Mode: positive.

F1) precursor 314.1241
(59.0493 | 22) (C3H7O+);(89.0600 | 34) (C4H9O2+);(103.0756 | 30) (C5H11O2+);(111.0444 | 15) (C6H7O2+);(114.0915 | 71);(133.0860 | 19) (C6H13O3+);(145.1008 | 14) (C11H13+);(161.0956 | 13) (C11H13O+)
(163.0751 | 17) (C10H11O2+);(173.0960 | 14) (C12H13O+);(177.0907 | 21) (C11H13O2+);(187.0755 | 22) (C12H11O2+);(189.0910 | 20) (C12H13O2+);(191.0699 | 14) (C11H11O3+);(201.0913 | 14) (C13H13O2+);(205.0865 | 30) (C12H13O3+)
(205.1222 | 16) (C13H17O2+);(219.1015 | 18) (C13H15O3+ (CH5NO4 lost));(233.0814 | 34) (C13H13O4+ (CH7NO3 lost));(233.1178 | 23);(236.0926 | 14) (C12H14NO4+ (C2H6O3 lost));(250.1086 | 29);(251.0911 | 49) (C13H15O5+ (CH5NO2 lost));(251.1281 | 17)
(254.1026 | 15) (C12H16NO5+ (C2H4O2 lost));(261.0766 | 41) (C14H13O5+ (2 H2O + NH3 lost));(261.1112 | 49);(268.1174 | 34) (C13H18NO5+ (CH2O2 lost));(278.1036 | 22) (C14H16NO5+ (2 H2O lost));(279.0867 | 73) (C14H15O6+ (H2O + NH3 lost));(279.1232 | 75);(296.1139 | 69) (C14H18NO6+ (H2O lost))
(296.1504 | 18);(297.0976 | 100) (C14H17O7+ (NH3 lost));(297.1345 | 63);(314.1225 | 77) (precursor)
Call: Composition C14H20NO7+; not identified further. RT = 89 s

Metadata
Source given for the study: environmental samples
Mass spectrometer: Q Exactive
Setting: pier surface seawater
Extract: solid phase extraction (PPL)
Method: positive mode, MS2 DDA, Q Exactive
Material: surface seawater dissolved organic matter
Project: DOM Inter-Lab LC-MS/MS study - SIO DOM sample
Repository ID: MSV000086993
